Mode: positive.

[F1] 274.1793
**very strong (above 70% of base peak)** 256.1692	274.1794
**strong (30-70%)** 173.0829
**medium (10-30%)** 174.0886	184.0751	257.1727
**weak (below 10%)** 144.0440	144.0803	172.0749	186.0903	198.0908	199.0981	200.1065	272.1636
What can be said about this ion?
Ion C17H24NO2+, likely [M+H]+ of C17H23NO2; structure open. Class: Quinolines and derivatives. tR 7.4 min.
Annotated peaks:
  144.0440 C9H6NO+
  144.0803 C10H10N+
  172.0749 C11H10NO+
  173.0829 C11H11NO+•
  186.0903 C12H12NO+ (loss of C5H12O)
  200.1065 C13H14NO+ (loss of C4H10O)
  256.1692 C17H22NO+ (loss of H2O)
  274.1794 C17H24NO2+ (precursor)
Chance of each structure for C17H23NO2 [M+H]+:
  Cc1c(CCCCCCCO)[nH]c2ccccc2c1=O (in silico): 10%
  Cc1c(CCCCCC(C)O)[nH]c2ccccc2c1=O (in silico): 3%
  other: 87%

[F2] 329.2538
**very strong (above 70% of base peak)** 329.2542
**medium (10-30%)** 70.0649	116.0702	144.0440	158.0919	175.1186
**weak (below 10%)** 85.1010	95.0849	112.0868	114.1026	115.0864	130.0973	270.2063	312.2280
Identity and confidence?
Neutral formula C16H32N4O3 ([M+H]+); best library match C10:0 N-Acyl Arginine, SMILES C(CCN=C(N)N)C(NC(=O)CCCCCCCCC)C(=O)O. tR 7.4 min.
Annotated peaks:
  70.0649 C4H8N+
  85.1010 C6H13+ (*CCCCCC)
  95.0849 C7H11+
  112.0868 C5H10N3+
  114.1026 C5H12N3+
  115.0864 C5H11N2O+
  116.0702 C5H10NO2+
  130.0973 C5H12N3O+
  158.0919 C6H12N3O2+ (*C(CCCN=C(N)N)C(=O)O)
  175.1186 C6H15N4O2+ (*NC(CCCN=C(N)N)C(=O)O)
  270.2063 C15H28NO3+ (*CCCC(NC(=O)CCCCCCCCC)C(=O)O)
  312.2280 C16H30N3O3+ (loss of NH3)
  329.2542 C16H33N4O3+ (precursor)

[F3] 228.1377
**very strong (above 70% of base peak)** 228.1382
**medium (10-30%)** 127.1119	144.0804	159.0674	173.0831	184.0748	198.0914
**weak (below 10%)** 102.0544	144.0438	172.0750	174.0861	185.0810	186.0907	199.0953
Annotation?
Formula only (level 4): C15H17NO, [M+H]+. tR 7.5 min.
Annotated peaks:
  144.0438 C9H6NO+ (loss of C6H12)
  144.0804 C10H10N+ (loss of C5H8O)
  159.0674 C10H9NO+•
  172.0750 C11H10NO+ (loss of C4H8)
  173.0831 C11H11NO+•
  184.0748 C12H10NO+ (loss of C3H8)
  186.0907 C12H12NO+ (loss of C3H6)
  198.0914 C13H12NO+ (loss of C2H6)
  228.1382 C15H18NO+ (precursor)

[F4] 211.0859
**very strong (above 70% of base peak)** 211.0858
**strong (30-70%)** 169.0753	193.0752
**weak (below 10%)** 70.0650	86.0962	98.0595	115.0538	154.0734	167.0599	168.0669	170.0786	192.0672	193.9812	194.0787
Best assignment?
C13H10N2O, [M+H]+: 1-acetyl beta carboline or an isomer (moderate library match). CC(=O)c1nccc2c1[nH]c1ccccc12. Class: Alkaloids and derivatives > Harmala alkaloids. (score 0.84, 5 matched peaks). tR 7.7 min.
Annotated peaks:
  167.0599 C11H7N2+ (loss of C2H4O)
  169.0753 C11H9N2+ (loss of C2H2O)
  193.0752 C13H9N2+ (loss of H2O)
  211.0858 C13H11N2O+ (precursor)

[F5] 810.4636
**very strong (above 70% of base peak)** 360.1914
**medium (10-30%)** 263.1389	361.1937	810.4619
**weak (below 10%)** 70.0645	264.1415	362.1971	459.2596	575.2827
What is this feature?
Unassigned. tR 7.4 min.

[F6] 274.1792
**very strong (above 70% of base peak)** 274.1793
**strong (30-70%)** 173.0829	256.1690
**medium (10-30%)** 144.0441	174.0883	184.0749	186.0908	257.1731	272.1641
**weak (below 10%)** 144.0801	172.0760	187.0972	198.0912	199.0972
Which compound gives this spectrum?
Ion C17H24NO2+, likely [M+H]+ of C17H23NO2; structure open. Class: Quinolines and derivatives. tR 7.4 min.
Annotated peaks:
  144.0441 C9H6NO+
  144.0801 C10H10N+
  172.0760 C11H10NO+
  173.0829 C11H11NO+•
  186.0908 C12H12NO+ (loss of C5H12O)
  256.1690 C17H22NO+ (loss of H2O)
  274.1793 C17H24NO2+ (precursor)
Chance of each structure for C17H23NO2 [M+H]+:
  Cc1c(CCCCCCCO)[nH]c2ccccc2c1=O (in silico): 10%
  Cc1c(CCCCCC(C)O)[nH]c2ccccc2c1=O (in silico): 3%
  other: 87%

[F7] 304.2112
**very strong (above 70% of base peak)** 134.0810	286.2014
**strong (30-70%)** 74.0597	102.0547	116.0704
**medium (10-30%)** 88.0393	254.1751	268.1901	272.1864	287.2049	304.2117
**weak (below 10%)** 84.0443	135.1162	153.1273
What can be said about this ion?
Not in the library, but it fragments like 3-hydroxypentanoyl homoserine (CCC(O)CC(=O)NC(CCO)C(=O)O) offset by +84.0939 = +C6H12. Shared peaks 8, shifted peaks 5. So [M+H]+ of C15H29NO5. Treat the relationship as a lead only. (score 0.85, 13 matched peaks). tR 7.5 min.
Annotated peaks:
  74.0597 C3H8NO+
  84.0443 C4H6NO+
  88.0393 C3H6NO2+
  102.0547 C4H8NO2+
  116.0704 C5H10NO2+
  134.0810 C5H12NO3+
  153.1273 C10H17O+
  254.1751 C14H24NO3+ (loss of CH6O2)
  268.1901 C15H26NO3+ (loss of 2 H2O)
  272.1864 C14H26NO4+ (loss of CH4O)
  286.2014 C15H28NO4+ (loss of H2O)
  304.2117 C15H30NO5+ (precursor)

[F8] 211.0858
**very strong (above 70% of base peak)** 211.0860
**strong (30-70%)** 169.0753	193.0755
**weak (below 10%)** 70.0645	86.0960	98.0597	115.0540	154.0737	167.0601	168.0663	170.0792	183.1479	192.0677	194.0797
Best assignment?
Tentative: 1-acetyl beta carboline (C13H10N2O, [M+H]+), CC(=O)c1nccc2c1[nH]c1ccccc12, or a close isomer. Belongs to Harmala alkaloids. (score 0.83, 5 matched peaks). tR 7.6 min.
Annotated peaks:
  167.0601 C11H7N2+ (loss of C2H4O)
  169.0753 C11H9N2+ (loss of C2H2O)
  193.0755 C13H9N2+ (loss of H2O)
  211.0860 C13H11N2O+ (precursor)

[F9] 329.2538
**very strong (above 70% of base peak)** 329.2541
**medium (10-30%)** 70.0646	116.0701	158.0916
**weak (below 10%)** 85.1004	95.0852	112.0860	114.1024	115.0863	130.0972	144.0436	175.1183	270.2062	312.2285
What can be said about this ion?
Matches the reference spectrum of C10:0 N-Acyl Arginine. Formula C16H32N4O3, ion [M+H]+, structure CCCCCCCCCC(=O)NC(CCCN=C(N)N)C(=O)O. tR 7.4 min.
Annotated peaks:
  70.0646 C4H8N+
  85.1004 C6H13+ (*CCCCCC)
  95.0852 C7H11+
  112.0860 C5H10N3+
  114.1024 C5H12N3+
  115.0863 C5H11N2O+
  116.0701 C5H10NO2+
  130.0972 C5H12N3O+
  158.0916 C6H12N3O2+ (*C(CCCN=C(N)N)C(=O)O)
  175.1183 C6H15N4O2+ (*NC(CCCN=C(N)N)C(=O)O)
  270.2062 C15H28NO3+ (*CCCC(NC(=O)CCCCCCCCC)C(=O)O)
  312.2285 C16H30N3O3+ (loss of NH3)
  329.2541 C16H33N4O3+ (precursor)

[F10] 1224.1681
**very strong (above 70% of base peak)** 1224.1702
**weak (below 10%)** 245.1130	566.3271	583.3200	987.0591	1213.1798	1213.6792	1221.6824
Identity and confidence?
Unassigned. tR 7.7 min.

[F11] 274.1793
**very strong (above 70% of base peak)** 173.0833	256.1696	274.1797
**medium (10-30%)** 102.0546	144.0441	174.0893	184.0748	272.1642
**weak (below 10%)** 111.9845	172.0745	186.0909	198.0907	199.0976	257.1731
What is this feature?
Ion C17H24NO2+, likely [M+H]+ of C17H23NO2; structure open. Class: Quinolines and derivatives. tR 7.6 min.
Annotated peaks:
  102.0546 C4H8NO2+
  144.0441 C9H6NO+
  172.0745 C11H10NO+
  173.0833 C11H11NO+•
  186.0909 C12H12NO+ (loss of C5H12O)
  256.1696 C17H22NO+ (loss of H2O)
  274.1797 C17H24NO2+ (precursor)
Chance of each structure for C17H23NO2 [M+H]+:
  Cc1c(CCCCCCCO)[nH]c2ccccc2c1=O (in silico): 10%
  Cc1c(CCCCCC(C)O)[nH]c2ccccc2c1=O (in silico): 3%
  other: 87%

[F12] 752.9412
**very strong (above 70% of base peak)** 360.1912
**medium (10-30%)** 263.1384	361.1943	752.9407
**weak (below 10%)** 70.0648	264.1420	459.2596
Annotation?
No confident match or formula. tR 7.4 min.

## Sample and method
Source: Burkholderia
Acquired on: impact
Preparation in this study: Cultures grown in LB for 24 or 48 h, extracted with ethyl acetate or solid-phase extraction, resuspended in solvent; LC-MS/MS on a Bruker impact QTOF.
Extract: solid-phase extraction
Medium: LB
Time: 48 h
Title: Burkholderia trimethoprim LB
Tags: Burkholderia, Trimethoprim
